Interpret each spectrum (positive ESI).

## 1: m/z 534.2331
79.0547=0.03
91.0545=0.04
107.0493=0.05 C7H7O+
119.0491=0.05 C8H7O+
121.0646=0.04 C8H9O+
122.0360=0.06
135.0438=0.03
137.0595=1.00 C8H9O2+
147.0438=0.07 C9H7O2+
149.0594=0.06 C9H9O2+
151.0751=0.02
153.0694=0.02
161.0594=0.04
165.0696=0.04 C13H9+
167.0697=0.04
179.0701=0.03
181.0643=0.03
183.0800=0.03
211.0750=0.03
221.0593=0.02
253.0851=0.02
265.0854=0.03
271.0957=0.15
273.1116=0.02
285.1111=0.05
297.1117=0.04 C18H17O4+
315.1218=0.05
Assignment: Ion C27H36NO10+, likely [M+NH4]+ of C27H32O10; structure open. Class: Dibenzylbutane lignans. Collision energy 27.5.
Ranked candidates for C27H32O10 [M+NH4]+: COc1cc(C(O)C(CO)Oc2ccc(C(O)C(CO)c3ccc(O)c(OC)c3)cc2OC)ccc1O, p=0.44 | COc1cc(C(O)C(CO)Oc2ccc(C(O)C(CO)Oc3ccccc3OC)cc2OC)ccc1O, p=0.06 | not listed, p=0.50

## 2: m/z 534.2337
79.0548=0.05 C6H7+
91.0547=0.06 C7H7+
107.0493=0.07 C7H7O+
119.0492=0.08 C8H7O+
121.0649=0.06 C8H9O+
122.0363=0.06
131.0492=0.02
135.0440=0.06 C8H7O2+
137.0596=1.00 C8H9O2+
147.0439=0.11 C9H7O2+
149.0596=0.09 C9H9O2+
150.0674=0.02
151.0750=0.02
153.0698=0.03
161.0595=0.05 C10H9O2+
162.0671=0.02
165.0696=0.07 C13H9+
167.0703=0.06 C9H11O3+
179.0700=0.03
181.0645=0.04
183.0801=0.05 C13H11O+
193.0640=0.03
194.0726=0.02
211.0752=0.06 C14H11O2+
213.0903=0.02
221.0593=0.03
225.0907=0.02
253.0859=0.02
265.0854=0.04 C17H13O3+
271.0959=0.22 C16H15O4+
285.1116=0.06 C17H17O4+
297.1118=0.06 C18H17O4+
315.1224=0.07 C18H19O5+
Assignment: Ion C27H36NO10+, likely [M+NH4]+ of C27H32O10; structure open. Class: Dibenzylbutane lignans. Collision energy 27.5.
Ranked candidates for C27H32O10 [M+NH4]+: COc1cc(C(O)C(CO)Oc2ccc(C(O)C(CO)c3ccc(O)c(OC)c3)cc2OC)ccc1O, p=0.44 | COc1cc(C(O)C(CO)Oc2ccc(C(O)C(CO)Oc3ccccc3OC)cc2OC)ccc1O, p=0.06 | not listed, p=0.50

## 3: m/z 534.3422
57.0340=0.04
57.0705=0.03
59.0499=0.07 C3H7O+
67.0549=0.32 C5H7+
69.0340=0.15 C4H5O+
71.0497=0.22 C4H7O+
80.9410=0.04
81.0704=0.13 C6H9+
85.0654=0.22 C5H9O+
87.0447=0.04
91.0544=0.04
95.0493=0.30 C6H7O+
95.0857=0.04
105.0697=0.04 C8H9+
107.0859=0.04 C8H11+
109.1008=0.03
113.0599=1.00 C6H9O2+
145.0859=0.25 C7H13O3+
175.0757=0.04 C11H11O2+
175.1482=0.04
179.0696=0.05 C10H11O3+
305.3400=0.03
305.3763=0.03
337.2160=0.05
353.2089=0.05
354.2154=0.05
373.2367=0.60 C23H33O4+
392.2729=0.04
Assignment: Ion C30H48NO7+, likely [M+NH4]+ of C30H44O7; structure open. Collision energy 27.5.
Ranked candidates for C30H44O7 [M+NH4]+: Adynerin, COC1CC(OC2CCC3(C)C(CCC45OC46CCC(C4=CC(=O)OC4)C6(C)CCC35)C2)OC(C)C1O, p=0.18 | Oleaside a, COC1CC(OC2CCC3(C)C(CCC45CCC(C6=CC(=O)OC6)C(C)(CCC43)C5=O)C2)OC(C)C1O, p=0.07 | COC1CC(OC2CCC3(C)C4=C(CCC3C2)C2(O)CCC(C3=CC(=O)OC3)C2(C)CC4)OC(C)C1O, p=0.04 | not listed, p=0.71

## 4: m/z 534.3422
57.0344=0.04
57.0706=0.06 C4H9+
59.0499=0.14 C3H7O+
67.0549=0.29 C5H7+
69.0341=0.19 C4H5O+
71.0498=0.21 C4H7O+
81.0704=0.06 C6H9+
83.0496=0.02
85.0653=0.26 C5H9O+
87.0445=0.08 C4H7O2+
91.0547=0.02
93.0702=0.06 C7H9+
95.0495=0.44 C6H7O+
95.0859=0.04
101.0598=0.03
105.0702=0.05 C8H9+
113.0599=1.00 C6H9O2+
119.0856=0.06 C9H11+
133.1010=0.05 C10H13+
145.0858=0.27 C7H13O3+
147.1167=0.05 C11H15+
175.1479=0.42 C13H19+
337.2168=0.02
355.2258=0.19 C23H31O3+
373.2365=0.07 C23H33O4+
Assignment: Ion C30H48NO7+, likely [M+NH4]+ of C30H44O7; structure open. Collision energy 27.5.
Ranked candidates for C30H44O7 [M+NH4]+: Adynerin, COC1CC(OC2CCC3(C)C(CCC45OC46CCC(C4=CC(=O)OC4)C6(C)CCC35)C2)OC(C)C1O, p=0.18 | Oleaside a, COC1CC(OC2CCC3(C)C(CCC45CCC(C6=CC(=O)OC6)C(C)(CCC43)C5=O)C2)OC(C)C1O, p=0.07 | COC1CC(OC2CCC3(C)C4=C(CCC3C2)C2(O)CCC(C3=CC(=O)OC3)C2(C)CC4)OC(C)C1O, p=0.04 | not listed, p=0.71

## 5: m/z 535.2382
55.0551=0.07 C4H7+
67.0549=0.07 C5H7+
69.0342=0.20 C4H5O+
83.0496=0.21 C5H7O+
85.0289=0.11 C4H5O2+
91.0545=0.08 C7H7+
93.0702=0.14 C7H9+
95.0857=0.23 C7H11+
105.0701=0.24 C8H9+
107.0857=0.38 C8H11+
109.0649=0.08 C7H9O+
117.0701=0.12 C9H9+
119.0856=0.76 C9H11+
121.0647=0.09 C8H9O+
121.1013=0.17 C9H13+
123.0804=0.14 C8H11O+
129.0697=0.07 C10H9+
131.0854=0.19 C10H11+
133.1011=0.08 C10H13+
135.0804=0.26 C9H11O+
135.1166=0.24 C10H15+
137.0959=0.18 C9H13O+
144.0933=0.17 C11H12+•
145.1010=0.11 C11H13+
147.0803=0.10 C10H11O+
149.1324=0.12 C11H17+
159.1166=0.89 C12H15+
163.0387=0.30 C9H7O3+
163.1115=0.27 C11H15O+
164.0422=0.13
165.0909=0.08 C10H13O2+
172.0879=0.07
177.1272=0.43 C12H17O+
187.1115=0.22 C13H15O+
205.1221=1.00 C13H17O2+
223.1325=0.35 C13H19O3+
Assignment: Ion formula C24H39O13+; adduct and structure open. Collision energy 27.5.

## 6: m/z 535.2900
61.0291=0.16 C2H5O2+
67.0549=0.18 C5H7+
69.0342=0.37 C4H5O+
79.0547=0.27 C6H7+
81.0341=0.18 C5H5O+
81.0704=0.45 C6H9+
85.0289=1.00 C4H5O2+
91.0547=0.21 C7H7+
93.0701=0.37 C7H9+
95.0859=0.30 C7H11+
97.0287=0.30 C5H5O2+
105.0702=0.41 C8H9+
107.0858=0.30 C8H11+
109.0652=0.12 C7H9O+
117.0698=0.12 C9H9+
119.0856=0.29 C9H11+
121.1012=0.20 C9H13+
125.0598=0.61 C7H9O2+
127.0391=0.14 C6H7O3+
129.0697=0.13 C10H9+
131.0854=0.27 C10H11+
133.1010=0.21 C10H13+
143.0854=0.19 C11H11+
145.1011=0.28 C11H13+
147.1166=0.14 C11H15+
153.0545=0.35 C8H9O3+
155.0703=0.26 C8H11O3+
157.1010=0.18 C12H13+
159.1167=0.28 C12H15+
169.1008=0.12 C13H13+
183.1162=0.11 C14H15+
185.1318=0.11 C14H17+
201.1636=0.27 C15H21+
337.2152=0.46
355.2261=0.96 C23H31O3+
373.2357=0.18
Assignment: Ion formula C29H43O9+; adduct and structure open. Collision energy 27.5.

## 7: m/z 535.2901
55.0550=0.15 C4H7+
67.0549=0.16 C5H7+
69.0341=0.37 C4H5O+
79.0547=0.23 C6H7+
81.0339=0.19 C5H5O+
81.0704=0.38 C6H9+
85.0289=1.00 C4H5O2+
91.0545=0.27 C7H7+
93.0702=0.39 C7H9+
95.0858=0.36 C7H11+
97.0286=0.38 C5H5O2+
105.0701=0.41 C8H9+
107.0858=0.35 C8H11+
109.1012=0.17 C8H13+
119.0856=0.27 C9H11+
121.1011=0.19 C9H13+
125.0597=0.43 C7H9O2+
127.0385=0.15 C6H7O3+
131.0854=0.21 C10H11+
133.1011=0.25 C10H13+
135.1167=0.14 C10H15+
143.0856=0.15 C11H11+
145.0496=0.13 C6H9O4+
145.1009=0.25 C11H13+
147.1167=0.16 C11H15+
153.0544=0.34 C8H9O3+
155.0701=0.16 C8H11O3+
157.1008=0.17 C12H13+
159.1168=0.24 C12H15+
175.1476=0.16 C13H19+
183.1164=0.13 C14H15+
185.1322=0.14 C14H17+
201.1633=0.26 C15H21+
337.2151=0.40
355.2259=0.98 C23H31O3+
373.2357=0.24
Assignment: Ion formula C29H43O9+; adduct and structure open. Collision energy 27.5.

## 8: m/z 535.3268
57.0344=0.04
57.0707=0.09 C4H9+
59.0499=0.11 C3H7O+
67.0549=0.35 C5H7+
69.0341=0.16 C4H5O+
71.0497=0.26 C4H7O+
79.0548=0.05 C6H7+
81.0704=0.16 C6H9+
83.0496=0.04
85.0653=0.39 C5H9O+
87.0445=0.07 C4H7O2+
91.0547=0.06 C7H7+
93.0703=0.07 C7H9+
95.0495=0.37 C6H7O+
95.0858=0.09 C7H11+
105.0702=0.08 C8H9+
107.0857=0.11 C8H11+
109.0650=0.04 C7H9O+
109.1014=0.06 C8H13+
113.0599=1.00 C6H9O2+
119.0859=0.05 C9H11+
121.1013=0.06 C9H13+
125.0596=0.33 C7H9O2+
131.0856=0.05 C10H11+
133.1011=0.05 C10H13+
143.0855=0.04 C11H11+
145.0859=0.21 C7H13O3+
145.1008=0.05 C11H13+
153.0544=0.12 C8H9O3+
155.0701=0.13 C8H11O3+
159.1166=0.04
201.1638=0.06 C15H21+
337.2144=0.07
337.2735=0.06 C21H37O3+
355.2260=0.12 C23H31O3+
373.2358=0.04
Assignment: Ion formula C30H47O8+; adduct and structure open. Class: Steroids and steroid derivatives. Collision energy 27.5.

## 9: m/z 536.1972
69.0342=0.03 C4H5O+
81.0340=0.05 C5H5O+
85.0288=0.04 C4H5O2+
89.0389=0.03 C7H5+
109.0286=0.02 C6H5O2+
117.0336=0.16 C8H5O+
145.0283=0.64 C9H5O2+
147.0439=0.02
149.0597=0.08 C9H9O2+
177.0543=1.00 C10H9O3+
321.0958=0.03
339.1071=0.08
Assignment: C22H30O14, seen as [M+NH4]+. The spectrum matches Arillatose B, COc1cc(C=CC(=O)OCC2OC(OC3(CO)OC(CO)C(O)C3O)C(O)C(O)C2O)ccc1O (MSI level 2). No standard was run, so an isomer is possible. Collision energy 27.5.

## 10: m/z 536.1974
69.0342=0.04 C4H5O+
85.0289=0.13 C4H5O2+
89.0390=0.05 C7H5+
97.0288=0.05 C5H5O2+
117.0337=0.17 C8H5O+
127.0393=0.02 C6H7O3+
135.0440=0.05 C8H7O2+
145.0283=0.62 C9H5O2+
145.0495=0.03 C6H9O4+
149.0596=0.10 C9H9O2+
163.0388=0.14 C9H7O3+
177.0544=1.00 C10H9O3+
195.0651=0.33
Assignment: Arillatose B, C22H30O14, [M+NH4]+, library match (level 2). SMILES OC1C(OC2(CO)OC(CO)C(O)C2O)OC(COC(=O)C=Cc2ccc(O)c(OC)c2)C(O)C1O Stereochemistry is not determined. Compound class: Phenylpropanoids and polyketides > Cinnamic acids and derivatives. Collision energy 27.5.

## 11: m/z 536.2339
69.0341=0.03
121.0649=0.02
123.0804=0.04 C8H11O+
133.0646=0.08 C9H9O+
145.0645=0.02
146.0726=0.02
147.0802=0.04
149.0596=0.02
151.0752=0.05 C9H11O2+
161.0594=0.35 C10H9O2+
163.0751=0.03
175.0750=0.07 C11H11O2+
176.0829=1.00 C11H12O2+•
177.0544=0.05 C10H9O3+
177.0906=0.05 C11H13O2+
192.0777=0.07
207.1013=0.75 C12H15O3+
Assignment: Ion C23H38NO13+, likely [M+NH4]+ of C23H34O13; structure open. Class: Fatty Acyls. Collision energy 27.5.
Ranked candidates for C23H34O13 [M+NH4]+: COc1cc(C=CCOC2OC(COC3OCC(O)(CO)C3O)C(O)C(O)C2O)cc(OC)c1OC (in silico), p=0.15 | not listed, p=0.85

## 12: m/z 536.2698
57.0343=0.31 C3H5O+
59.0498=0.05 C3H7O+
69.0341=0.85 C4H5O+
71.0497=0.10 C4H7O+
81.0341=0.06 C5H5O+
83.0860=0.05 C6H11+
85.0289=0.57 C4H5O2+
87.0445=0.43 C4H7O2+
93.0702=0.06 C7H9+
95.0857=0.07 C7H11+
97.0286=0.60 C5H5O2+
99.0443=0.57 C5H7O2+
105.0702=0.10 C8H9+
107.0493=0.08 C7H7O+
107.0858=0.20 C8H11+
109.0650=0.06 C7H9O+
115.0390=0.47 C5H7O3+
119.0856=0.16 C9H11+
121.1012=0.14 C9H13+
123.0804=1.00 C8H11O+
133.0493=0.39 C5H9O4+
137.0961=0.06 C9H13O+
147.0801=0.06 C10H11O+
147.1166=0.18 C11H15+
149.0960=0.15 C10H13O+
151.1116=0.11 C10H15O+
161.0593=0.18 C10H9O2+
161.1325=0.05 C12H17+
163.1112=0.06 C11H15O+
165.1272=0.08 C11H17O+
176.0827=0.45 C11H12O2+•
181.1217=0.06 C11H17O2+
189.1272=0.10 C13H17O+
207.1014=0.32 C12H15O3+
207.1373=0.33 C13H19O2+
225.1480=0.85 C13H21O3+
Assignment: Ion C24H42NO12+, likely [M+NH4]+ of C24H38O12; structure open. Collision energy 27.5.
Ranked candidates for C24H38O12 [M+NH4]+: CC(=O)C=CC12OC1(C)CC(OC1OC(COC3OCC(O)(CO)C3O)C(O)C(O)C1O)CC2(C)C, p=0.22 | CC(=O)C=CC12OC(CC1(C)C)CC2(C)OC1OC(COC2OCC(O)(CO)C2O)C(O)C(O)C1O (in silico), p=0.03 | not listed, p=0.75

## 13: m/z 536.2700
57.0343=0.15 C3H5O+
69.0342=0.47 C4H5O+
81.0704=0.09 C6H9+
83.0496=0.07 C5H7O+
85.0289=0.36 C4H5O2+
87.0446=0.28 C4H7O2+
91.0544=0.08 C7H7+
93.0703=0.10 C7H9+
95.0860=0.10 C7H11+
97.0287=0.31 C5H5O2+
99.0444=0.13 C5H7O2+
105.0701=0.14 C8H9+
107.0493=0.10 C7H7O+
107.0859=0.14 C8H11+
109.0651=0.12 C7H9O+
115.0392=0.29 C5H7O3+
119.0856=0.17 C9H11+
121.1013=0.16 C9H13+
123.0805=1.00 C8H11O+
133.0495=0.20 C5H9O4+
133.1010=0.08 C10H13+
145.1017=0.07 C11H13+
147.1168=0.12 C11H15+
149.0958=0.08 C10H13O+
151.0752=0.21 C9H11O2+
163.1116=0.23 C11H15O+
165.1275=0.07 C11H17O+
167.1064=0.07 C10H15O2+
176.0833=0.09
181.1216=0.07 C11H17O2+
189.1273=0.09 C13H17O+
189.1636=0.09 C14H21+
207.1020=0.10 C12H15O3+
207.1379=0.31 C13H19O2+
225.1133=0.11 C12H17O4+
225.1480=0.42 C13H21O3+
Assignment: Ion C24H42NO12+, likely [M+NH4]+ of C24H38O12; structure open. Collision energy 27.5.
Ranked candidates for C24H38O12 [M+NH4]+: CC(=O)C=CC12OC1(C)CC(OC1OC(COC3OCC(O)(CO)C3O)C(O)C(O)C1O)CC2(C)C, p=0.22 | CC(=O)C=CC12OC(CC1(C)C)CC2(C)OC1OC(COC2OCC(O)(CO)C2O)C(O)C(O)C1O (in silico), p=0.03 | not listed, p=0.75

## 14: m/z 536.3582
67.0549=0.34 C5H7+
71.0498=0.25 C4H7O+
79.0545=0.18 C6H7+
81.0704=0.35 C6H9+
85.0652=0.29 C5H9O+
93.0702=0.44 C7H9+
95.0495=0.35 C6H7O+
95.0859=0.39 C7H11+
105.0702=0.42 C8H9+
107.0857=0.51 C8H11+
109.1013=0.17 C8H13+
113.0600=0.84 C6H9O2+
119.0856=1.00 C9H11+
121.1013=0.72 C9H13+
131.0855=0.27 C10H11+
133.1011=0.56 C10H13+
135.1167=0.53 C10H15+
143.0856=0.17 C11H11+
145.0867=0.18 C7H13O3+
145.1008=0.36 C11H13+
147.1166=0.32 C11H15+
157.1012=0.26 C12H13+
159.1166=0.42 C12H15+
161.1321=0.44 C12H17+
163.1477=0.30 C12H19+
171.1169=0.24 C13H15+
173.1324=0.37 C13H17+
175.1480=0.67 C13H19+
185.1322=0.19 C14H17+
191.1421=0.16
193.1585=0.29 C13H21O+
339.2318=0.53
357.2421=0.26 C23H33O3+
375.2526=0.53 C23H35O4+
483.3104=0.47 C30H43O5+ (2 H2O + NH3 lost)
501.3212=0.65 C30H45O6+ (H2O + NH3 lost)
Assignment: Ion C30H50NO7+, likely [M+NH4]+ of C30H46O7; structure open. Collision energy 27.5.

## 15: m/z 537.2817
57.0343=0.03
57.0705=0.06 C4H9+
59.0499=0.20 C3H7O+
67.0549=0.37 C5H7+
68.0583=0.05
69.0342=0.72 C4H5O+
70.0374=0.06
71.0497=0.27 C4H7O+
79.0547=0.03
81.0706=0.02
83.0496=0.06 C5H7O+
85.0653=0.27 C5H9O+
86.0686=0.03
87.0446=0.08 C4H7O2+
93.0701=0.06 C7H9+
95.0495=0.34 C6H7O+
95.0859=0.08 C7H11+
96.0530=0.03
105.0704=0.08 C8H9+
107.0859=0.07 C8H11+
109.0653=0.02
109.1013=0.03
113.0599=0.96 C6H9O2+
114.0633=0.17
119.0854=0.06 C9H11+
121.1012=0.06 C9H13+
127.0755=0.05 C7H11O2+
135.1169=0.03
145.0857=0.38 C7H13O3+
146.0896=0.07
189.1644=0.02
339.2300=0.10 C21H32NaO2+
340.2350=0.06
375.2536=0.12 C23H35O4+
376.2560=0.10
537.2816=1.00 C30H42NaO7+ (precursor)
Assignment: Ion C30H42NaO7+, likely [M+Na]+ of C30H42O7; structure open. Collision energy 27.5.
Ranked candidates for C30H42O7 [M+Na]+: COC1CC(OC2CCC3(C)C(CCC45OC46CC=C(C4=CC(=O)OC4)C6(C)CCC35)C2)OC(C)C1O, p=0.15 | not listed, p=0.85

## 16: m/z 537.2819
57.0342=0.04 C3H5O+
57.0707=0.05 C4H9+
59.0499=0.09 C3H7O+
67.0549=0.22 C5H7+
68.0583=0.02
69.0342=0.14 C4H5O+
71.0498=0.16 C4H7O+
81.0704=0.03
85.0652=0.18 C5H9O+
87.0444=0.04 C4H7O2+
92.0872=0.02
93.0703=0.03 C7H9+
95.0495=0.31 C6H7O+
96.0529=0.03
105.0702=0.02
113.0599=0.85 C6H9O2+
114.0632=0.11
119.0856=0.03
121.1013=0.02
133.1013=0.02
145.0859=0.14 C7H13O3+
146.0894=0.02
175.1479=0.05 C13H19+
357.2421=0.04 C23H33O3+
358.2455=0.02
375.2516=0.05 C21H36NaO4+
376.2567=0.03
537.2814=1.00 C30H42NaO7+ (precursor)
Assignment: Ion C30H42NaO7+, likely [M+Na]+ of C30H42O7; structure open. Collision energy 27.5.
Ranked candidates for C30H42O7 [M+Na]+: COC1CC(OC2CCC3(C)C(CCC45OC46CC=C(C4=CC(=O)OC4)C6(C)CCC35)C2)OC(C)C1O, p=0.15 | not listed, p=0.85

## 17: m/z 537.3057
67.0548=0.16
69.0341=0.23
79.0547=0.23
81.0340=0.11
81.0703=0.36
85.0288=0.78 C4H5O2+
91.0545=0.21 C7H7+
93.0702=0.37 C7H9+
95.0858=0.25 C7H11+
97.0286=0.24 C5H5O2+
105.0701=0.33 C8H9+
107.0857=0.34 C8H11+
109.1014=0.15 C8H13+
117.0698=0.11
119.0855=0.24 C9H11+
121.1012=0.26 C9H13+
125.0593=0.11
127.0388=0.12
131.0854=0.27 C10H11+
133.1010=0.22 C10H13+
135.1167=0.37 C10H15+
143.0853=0.17 C11H11+
145.1009=0.29 C11H13+
147.1166=0.15 C11H15+
157.1009=0.15 C12H13+
159.1165=0.19 C12H15+
161.1322=0.18 C12H17+
171.1165=0.12
185.1320=0.20 C14H17+
197.1324=0.12 C15H17+
231.1374=0.14 C15H19O2+
293.2251=0.18
321.2209=0.19
339.2310=1.00 C23H31O2+
357.2408=0.35
375.2523=0.19 C23H35O4+
Assignment: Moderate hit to Desglucouzarin, CC12CCC(OC3OC(CO)C(O)C(O)C3O)CC1CCC1C2CCC2(C)C(C3=CC(=O)OC3)CCC12O; C29H44O9 as [M+H]+. The formula is firmer than the structure. Collision energy 27.5.

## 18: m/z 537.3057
61.0291=0.11
67.0549=0.20
69.0341=0.29
79.0547=0.24
81.0704=0.43
85.0289=0.85 C4H5O2+
91.0545=0.23 C7H7+
93.0702=0.40 C7H9+
95.0858=0.31 C7H11+
97.0287=0.25 C5H5O2+
105.0701=0.38 C8H9+
107.0857=0.38 C8H11+
109.1014=0.18 C8H13+
117.0698=0.12
119.0856=0.25 C9H11+
121.1012=0.25 C9H13+
125.0598=0.13
127.0389=0.13
131.0854=0.28 C10H11+
133.1010=0.26 C10H13+
135.1166=0.44 C10H15+
143.0855=0.17 C11H11+
145.1010=0.26 C11H13+
147.1165=0.17 C11H15+
157.1009=0.16 C12H13+
159.1165=0.23 C12H15+
161.1321=0.15 C12H17+
171.1168=0.11
185.1321=0.18 C14H17+
187.1475=0.12 C14H19+
231.1372=0.15 C15H19O2+
293.2257=0.19 C22H29+
321.2208=0.19
339.2312=1.00 C23H31O2+
357.2416=0.34 C23H33O3+
375.2525=0.15 C23H35O4+
Assignment: Formula C29H44O9, ion [M+H]+. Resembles Desglucouzarin (CC12CCC(OC3OC(CO)C(O)C(O)C3O)CC1CCC1C2CCC2(C)C(C3=CC(=O)OC3)CCC12O) but not peak for peak; possibly an isomer. Collision energy 27.5.

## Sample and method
Source given for the study: Crataegus pinnatifida
MS platform: Q Exactive
Title: Reference metabolome of Crataegus pinnatifida, several tissues, redundant spectra removed
